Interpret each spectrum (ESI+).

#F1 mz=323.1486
++++ 60-100%: 139.075 [C8H11O2+]
+++ 25-60%: 165.055 [C9H9O3+] / 135.043 [C8H7O2+] / 121.063
++ 5-25%: 245.117 [C15H17O3+ (loss of C2H6O3)] / 107.048 [C7H7O+] / 79.054 [C6H7+] / 138.066 [C8H10O2+•] / 125.059 [C7H9O2+] / 140.077 / 153.054 [C8H9O3+] / 109.064 [C7H9O+] / 273.114 / 124.051
Which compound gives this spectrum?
Likely formula C17H22O6 ([M+H]+, ion C17H23O6+). Class: Benzene and substituted derivatives. Confidence 0.98. tR 3.2 min.
Possible structures for C17H22O6 [M+H]+ (probability): 0.47 COC1(C)C(O)C(=O)C(C)=C(Oc2cc(C)cc(O)c2C)C1O; 0.04 Aculeatusquinone C, COC1(C)C(O)C(O)=C(C)C(=O)C1Oc1cc(C)cc(O)c1C; 0.49 other

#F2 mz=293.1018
++++ 60-100%: 175.075 [C11H11O2+]
+++ 25-60%: 219.065 [C12H11O4+ (loss of C3H6O2)]
++ 5-25%: 145.064 [C10H9O+] / 176.078 / 247.097 [C14H15O4+ (loss of CH2O2)] / 234.022 / 203.107 / 161.058 [C10H9O2+]
+ 0-5%: 233.080 [C13H13O4+ (loss of C2H4O2)] / 105.033 [C7H5O+] / 189.055 / 146.067 / 220.067
Best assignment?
Likely formula C15H16O6 ([M+H]+, ion C15H17O6+). Confidence 0.97. tR 3.5 min.
Possible structures for C15H16O6 [M+H]+ (probability): 0.16 COc1c(C)c2c(c(O)c1CC=C(C)C(=O)O)C(=O)OC2; 0.12 COc1c(C)c2c(c3c1CC(C(C)C(=O)O)O3)C(=O)OC2 (in silico); 0.72 other

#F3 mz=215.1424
++++ 60-100%: 159.080 [C11H11O+ (loss of C4H8)] / 131.083
+++ 25-60%: 145.101 [C11H13+ (loss of C4H6O)] / 182.108 [C14H14+•] / 119.085 [C9H11+ (loss of C6H8O)] / 167.085 [C13H11+ (loss of C2H8O)] / 91.054 [C7H7+] / 105.068 / 155.084 / 215.144 [C15H19O+ precursor] / 169.100 [C13H13+ (loss of C2H6O)] / 129.070 [C10H9+ (loss of C5H10O)]
++ 5-25%: 143.084 [C11H11+ (loss of C4H8O)] / 197.131 [C15H17+ (loss of H2O)]
Which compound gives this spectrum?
The ion is C15H19O+. Confidence 1.00. tR 3.6 min.

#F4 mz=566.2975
++++ 60-100%: 287.139 [C16H19N2O3+] / 159.091 [C10H11N2+]
+++ 25-60%: 136.075 [C8H10NO+] / 304.166 / 235.143 [C13H19N2O2+]
++ 5-25%: 144.080 [C10H10N+] / 191.081 [C10H11N2O2+] / 288.142 / 160.094 / 322.155 / 263.139 [C14H19N2O3+] / 130.064 [C9H8N+] / 132.081 [C9H10N+] / 350.150
Which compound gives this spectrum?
Likely formula C30H39N5O6 ([M+H]+, ion C30H40N5O6+). Class: Polypeptides. Confidence 1.00. tR 3.3 min.
Possible structures for C30H39N5O6 [M+H]+ (probability): 0.19 CC(C)C(N)C(=O)NC(Cc1ccc(O)cc1)C(=O)NC(Cc1c[nH]c2ccccc12)C(=O)NC(C(=O)O)C(C)C (in silico); 0.81 other

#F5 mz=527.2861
++++ 60-100%: 136.075 [C8H10NO+] / 120.080 [C8H10N+] / 265.154 [C14H21N2O3+] / 235.143 [C13H19N2O2+]
+++ 25-60%: 283.141 [C17H19N2O2+]
++ 5-25%: 263.140 / 219.148 [C13H19N2O+] / 137.078 / 266.157 / 311.141 / 121.084 / 267.120 / 284.149 [C14H22NO5+] / 236.146
Best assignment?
Likely formula C28H38N4O6 ([M+H]+, ion C28H39N4O6+). Class: Polypeptides. Confidence 0.98. tR 3.3 min.
Possible structures for C28H38N4O6 [M+H]+ (probability): 0.19 CC(C)C(N)C(=O)NC(Cc1ccc(O)cc1)C(=O)NC(Cc1ccccc1)C(=O)NC(C(=O)O)C(C)C (in silico); 0.81 other

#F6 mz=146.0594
++++ 60-100%: 91.054 [C7H7+ (loss of C2HNO)] / 118.064 [C8H8N+ (loss of CO)] / 117.056 [C8H7N+•]
++ 5-25%: 90.046 / 92.058 / 119.068
+ 0-5%: 116.046 / 89.039 [C7H5+ (loss of C2H3NO)] / 65.039 [C5H5+ (loss of C4H3NO)] / 120.068
Best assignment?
The ion is C9H8NO+. Confidence 1.00. tR 2.9 min.

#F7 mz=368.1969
++++ 60-100%: 154.073 [C7H10N2O2+•]
++ 5-25%: 282.124 / 155.079 / 300.133 [C16H18N3O3+ (loss of C5H8)] / 139.086 [C7H11N2O+] / 157.075 [C10H9N2+] / 175.086 [C10H11N2O+] / 167.080 [C8H11N2O2+] / 254.129 / 146.059 [C9H8NO+]
+ 0-5%: 294.126 / 158.060 [C10H8NO+] / 350.186 [C21H24N3O2+ (loss of H2O)] / 225.137 [C15H17N2+]
What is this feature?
The ion is C21H26N3O3+. Confidence 0.99. tR 3.6 min.

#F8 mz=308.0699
++++ 60-100%: 205.043 [C10H9N2OS+]
+++ 25-60%: 188.039 [C10H8N2S+•] / 136.021 [C7H6NS+] / 147.055 [C8H7N2O+] / 308.071 [C13H14N3O4S+ precursor] / 187.032 [C10H7N2S+] / 162.001 / 162.035
++ 5-25%: 262.064 [C12H12N3O2S+ (loss of CH2O2)] / 160.005 [C5H6NO3S+] / 132.043 [C8H6NO+] / 178.031 [C9H8NOS+] / 189.046 / 157.076 [C10H9N2+]
Best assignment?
Best formula C13H13N3O4S as [M+H]+; not identified further. tR 3.0 min.

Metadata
Species: Trichosporiella cerebriformis
Instrument: impact HD
Preparation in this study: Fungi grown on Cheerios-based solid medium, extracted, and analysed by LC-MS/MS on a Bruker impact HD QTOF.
Material: fungal culture extract
Medium: Cheerios-based medium
Title: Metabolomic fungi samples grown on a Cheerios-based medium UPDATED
